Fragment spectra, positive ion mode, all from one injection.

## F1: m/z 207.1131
87.0442[100%] C4H7O2+
123.0918[92%] C7H11N2+ (C4H4O2 lost)
109.0763[26%] C6H9N2+ (C5H6O2 lost)
101.0599[25%] C5H9O2+
55.0548[15%] C4H7+
193.1089[15%]
139.0501[13%] C6H7N2O2+ (C5H8 lost)
71.0495[12%] C4H7O+
86.0603[10%] C4H8NO+
137.1074[10%] C8H13N2+ (C3H2O2 lost)
Annotation: The ion is C11H15N2O2+. Another ion of the same compound would help confirm this. Estimated probability 0.90. Eluted at 0.4 min.

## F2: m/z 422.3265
309.2569[100%] C23H33+
373.2729[51%] C24H37O3+ (CH7NO lost)
405.3015[48%] C25H41O4+ (NH3 lost)
355.2643[44%] C24H35O2+ (CH9NO2 lost)
337.2514[38%] C24H33O+ (CH11NO3 lost)
145.1012[33%] C11H13+
369.2787[22%] C25H37O2+ (2 H2O + NH3 lost)
149.1329[12%] C11H17+
135.1159[11%]
95.0857[10%] C7H11+
Annotation: The ion is C25H44NO4+. Likely class: Steroids and steroid derivatives. Estimated probability 1.00. Eluted at 6.4 min.

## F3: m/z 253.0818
253.0822[100%] C11H13N2O5+ (precursor)
208.0606[67%] C10H10NO4+ (CH3NO lost)
161.0711[51%] C9H9N2O+ (C2H4O4 lost)
118.0654[43%] C8H8N+
172.0395[34%] C10H6NO2+ (CH7NO3 lost)
207.0774[32%] C10H11N2O3+ (CH2O2 lost)
136.0756[23%] C8H10NO+
195.1117[22%]
209.1290[19%]
182.0809[18%] C9H12NO3+ (C2HNO2 lost)
Annotation: Likely formula C11H12N2O5 ([M+H]+, ion C11H13N2O5+). Estimated probability 0.87. Eluted at 0.4 min.

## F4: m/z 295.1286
295.1286[100%] C14H19N2O5+ (precursor)
101.0598[26%] C5H9O2+
100.0760[22%] C5H10NO+
107.0493[13%] C7H7O+
195.0765[11%] C9H11N2O3+
82.0654[7%] C5H8N+
55.0549[5%] C4H7+
72.0812[3%] C4H10N+
Annotation: Tentative composition C14H19N2O5+. Estimated probability 0.69. Eluted at 2.4 min.

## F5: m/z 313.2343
313.2358[100%] C16H34NaO4+ (precursor)
97.1015[14%] C7H13+
133.1011[13%] C10H13+
248.9002[10%]
81.0702[10%] C6H9+
266.9114[6%]
83.0858[5%] C6H11+
57.0704[5%] C4H9+
185.0963[5%]
245.2276[5%]
Annotation: Likely formula C16H34O4 ([M+Na]+, ion C16H34NaO4+). Likely class: Organooxygen compounds. Another ion of the same compound would help confirm this. Estimated probability 0.92. Eluted at 6.3 min.

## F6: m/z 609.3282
180.1023[100%] C10H14NO2+
301.1547[58%] C17H21N2O3+
287.1381[38%] C16H19N2O3+
305.1496[27%] C16H21N2O4+
302.1564[9%]
245.1294[7%] C14H17N2O2+
466.2336[6%] C26H32N3O5+
305.1848[6%] C17H25N2O3+
404.1993[5%]
183.9708[5%]
Annotation: Likely formula C33H44N4O7 ([M+H]+, ion C33H45N4O7+). Estimated probability 0.93. Eluted at 4.6 min.

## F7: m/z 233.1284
233.1292[100%] C13H17N2O2+ (precursor)
191.1181[23%] C11H15N2O+ (C2H2O lost)
119.0858[10%] C9H11+
173.1328[9%]
150.0922[8%] C9H12NO+ (C4H5NO lost)
192.1022[4%] C11H14NO2+ (C2H3N lost)
187.1488[3%]
145.1011[2%] C11H13+ (C2H4N2O2 lost)
99.1070[2%]
93.0700[2%] C7H9+
Annotation: Tentative composition C13H17N2O2+. Estimated probability 0.73. Eluted at 5.0 min.

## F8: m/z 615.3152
202.0839[100%] C10H13NNaO2+
315.1678[66%]
343.2226[30%] C17H31N2O5+
148.0734[29%] C7H11NNaO+
327.1679[13%]
95.9283[6%]
317.7497[6%]
Annotation: Likely formula C33H44N4O6 ([M+Na]+, ion C33H44N4NaO6+). Estimated probability 0.94. Eluted at 6.6 min.
Candidates for C33H44N4O6 [M+Na]+, with the chance of each: C=CC1=C(C)C(Cc2[nH]c(CC3=C(CCC(=O)O)C(C)C(=CC4NC(=O)C(C)C4CC)N3)c(CCC(=O)O)c2C)NC1=O 0.14; other 0.86

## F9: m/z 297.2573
297.2571[100%] C22H33+ (precursor)
95.0858[17%] C7H11+
81.0701[12%] C6H9+
187.1479[10%] C14H19+
109.1010[9%] C8H13+
135.1171[9%] C10H15+
147.1167[8%] C11H15+
145.1011[8%] C11H13+
241.1952[8%] C18H25+ (C4H8 lost)
133.1013[8%] C10H13+
Annotation: The ion is C22H33+. Estimated probability 0.91. Eluted at 5.1 min.
Candidates for C22H36O2 [M+H-2H2O]+, with the chance of each: Ganaxolone, CC(=O)C1CCC2C3CCC4CC(C)(O)CCC4(C)C3CCC12C 0.18; other 0.82

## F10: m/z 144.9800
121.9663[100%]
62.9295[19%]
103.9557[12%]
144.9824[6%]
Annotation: No annotation. Eluted at 8.2 min.

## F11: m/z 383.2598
171.1171[100%] C13H15+
365.2467[75%] C25H33O2+ (H2O lost)
159.1171[70%] C12H15+
147.1166[53%] C11H15+
145.1015[45%] C11H13+
157.1015[42%] C12H13+
169.1011[40%] C13H13+
107.0857[38%] C8H11+
173.1327[35%] C13H17+
121.1011[28%] C9H13+
Annotation: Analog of 9-acetyl-17-hydroxy-10,14-dimethyl-20-oxahexacyclo[11.9.0.0<2,10>.0<4,9>.0<14, 19>.0<19,21>]docosane (CC(=O)C12CCCCC1CC1C3CC4OC45CC(O)CCC5(C)C3CCC12C); mass difference -4.0313, -H4. 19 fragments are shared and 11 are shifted. Ion C25H35O3+, neutral C25H34O3. The formula is firmer than the structure. Eluted at 4.2 min.

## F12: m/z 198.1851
91.0543[100%] C7H7+
115.9642[97%]
133.9748[34%]
74.0968[33%] C4H12N+
198.1858[29%] C12H24NO+ (precursor)
83.0857[28%] C6H11+
163.1487[22%] C12H19+ (H2O + NH3 lost)
97.1014[17%] C7H13+
158.1538[17%] C9H20NO+ (C3H4 lost)
100.0757[17%] C5H10NO+ (C7H14 lost)
Annotation: The ion is C12H24NO+. Estimated probability 0.99. Eluted at 8.2 min.

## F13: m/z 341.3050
95.0856[100%] C7H11+
81.0701[77%] C6H9+
97.1014[72%] C7H13+
109.1012[62%] C8H13+
83.0858[48%] C6H11+
267.2687[44%] C18H35O+ (C3H6O2 lost)
67.0546[40%] C5H7+
111.1168[34%] C8H15+
69.0703[32%] C5H9+
57.0704[23%] C4H9+
Annotation: The ion is C21H41O3+. Estimated probability 1.00. Eluted at 7.0 min.

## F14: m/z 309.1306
309.1319[100%] C14H22NaO6+ (precursor)
291.1212[32%] C14H20NaO5+ (H2O lost)
241.0441[8%]
79.0541[6%] C6H7+
57.0310[5%]
Annotation: The ion is C14H22NaO6+. Estimated probability 0.93. Eluted at 2.7 min.

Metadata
Species: Rattus norvegicus
Acquired on: Q Exactive
Preparation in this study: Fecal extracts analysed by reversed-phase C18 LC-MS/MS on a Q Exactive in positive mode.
Sample metadata: setting: normal light-dark cycle; treatment: control diet; material: feces
Dataset: ONR Primary - Rat - fecal
